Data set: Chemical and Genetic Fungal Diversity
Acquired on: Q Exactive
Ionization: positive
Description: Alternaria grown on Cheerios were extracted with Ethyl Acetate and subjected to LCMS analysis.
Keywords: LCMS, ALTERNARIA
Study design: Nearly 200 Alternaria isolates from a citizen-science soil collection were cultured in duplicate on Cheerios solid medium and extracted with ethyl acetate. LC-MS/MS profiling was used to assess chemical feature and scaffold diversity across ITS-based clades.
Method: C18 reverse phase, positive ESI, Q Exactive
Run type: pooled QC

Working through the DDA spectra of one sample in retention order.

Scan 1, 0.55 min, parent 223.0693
{"ms2": [[82.023, 30], [120.081, 100, "C8H10N+"], [122.055, 93], [135.044, 10, "C8H7O2+ (loss of H5N2NaO2)"], [149.023, 13, "C8H5O3+ (loss of H7N2NaO)"], [163.087, 13], [181.085, 10], [205.085, 12], [206.067, 49, "C8H11N2NaO3+•"], [223.070, 72, "C8H12N2NaO4+ (precursor)"]]}
The ion is C8H12N2NaO4+. This ion alone may not settle the call. Estimated probability 0.92.

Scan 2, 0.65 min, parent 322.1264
{"ms2": [[95.049, 5, "C6H7O+"], [95.086, 4, "C7H11+"], [139.073, 19, "C6H12NaO2+"], [151.073, 51, "C7H12NaO2+"], [183.099, 26, "C8H16NaO3+"], [263.237, 5], [272.081, 5], [274.999, 12], [281.023, 5], [322.127, 100, "C14H21NNaO6+ (precursor)"]]}
The ion is C14H21NNaO6+. This ion alone may not settle the call. Estimated probability 0.95.

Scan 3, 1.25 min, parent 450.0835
{"ms2": [[134.060, 19, "C8H8NO+"], [224.000, 68], [255.032, 31], [273.042, 100], [300.032, 27], [363.074, 19], [364.084, 79], [386.069, 47], [388.084, 49], [406.094, 53, "C14H14FN9O3P+ (loss of CO2)"]]}
Level 4: C15H13FN9O5P | [M+H]+.

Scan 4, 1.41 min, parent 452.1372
{"ms2": [[93.070, 8, "C7H9+"], [147.081, 8, "C10H11O+"], [165.091, 7, "C10H13O2+"], [270.042, 27, "C11H12NO5S+"], [273.042, 13, "C11H13O6S+"], [288.053, 36, "C11H14NO6S+"], [372.123, 8, "C17H24O7S+•"], [390.136, 7, "C20H24NO5S+ (loss of CH2O3)"], [434.129, 14, "C21H24NO7S+ (loss of H2O)"], [452.137, 100, "C21H26NO8S+ (precursor)"]]}
Best formula C21H25NO8S as [M+H]+; not identified further.

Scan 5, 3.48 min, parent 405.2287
{"ms2": [[120.081, 3], [144.081, 100, "C10H10N+"], [145.084, 7], [167.071, 4], [186.092, 5, "C12H12NO+"], [203.118, 54, "C12H15N2O+"], [204.121, 4], [264.166, 4], [265.178, 4], [405.225, 21, "C24H29N4O2+ (precursor)"]]}
The ion is C24H29N4O2+. Estimated probability 0.99.

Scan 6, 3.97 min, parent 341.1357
{"ms2": [[120.081, 2], [135.044, 5, "C8H7O2+"], [163.037, 5, "C7H8NaO3+"], [189.055, 11, "C11H9O3+"], [201.089, 26, "C11H14NaO2+"], [202.092, 2], [202.964, 2], [220.974, 11], [243.990, 7], [341.136, 100, "C18H22NaO5+ (precursor)"]]}
The ion is C18H22NaO5+. This ion alone may not settle the call. Estimated probability 0.97.

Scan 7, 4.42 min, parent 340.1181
{"ms2": [[81.070, 6, "C6H9+"], [95.086, 6, "C7H11+"], [107.086, 6, "C8H11+"], [120.044, 100, "C7H6NO+"], [138.055, 98, "C7H8NO2+"], [154.086, 9, "C8H12NO2+"], [175.075, 23, "C11H11O2+"], [203.070, 36, "C12H11O3+"], [226.108, 6], [321.181, 10]]}
C19H18NO5+; most likely C19H17NO5 as [M+H]+. No structure assigned. Estimated probability 0.95.

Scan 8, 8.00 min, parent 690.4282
{"ms2": [[86.096, 1, "C5H12N+"], [184.073, 16, "C10H11NNaO+"], [210.149, 2, "C12H20NO2+"], [218.115, 1, "C11H17NNaO2+"], [232.131, 3, "C12H19NNaO2+"], [336.178, 7, "C16H27NNaO5+"], [350.194, 13], [563.330, 5, "C28H48N2NaO8+"], [577.346, 2, "C29H50N2NaO8+"], [690.429, 100, "C35H61N3NaO9+ (precursor)"]]}
Formula C35H61N3O9 ([M+Na]+), rings plus double bonds: 7. No structure assigned.

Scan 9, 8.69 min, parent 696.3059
{"ms2": [[268.027, 33], [412.157, 60], [435.085, 45, "C19H15F3N4O3P+"], [463.116, 60, "C21H19F3N4O3P+"], [464.123, 38], [465.132, 64, "C21H21F3N4O3P+"], [607.247, 92], [625.257, 100, "C33H37F3N4O3P+ (loss of C2H5N3)"], [653.287, 31], [696.305, 79, "C35H42F3N7O3P+ (precursor)"]]}
Best formula C35H41F3N7O3P as [M+H]+; not identified further.
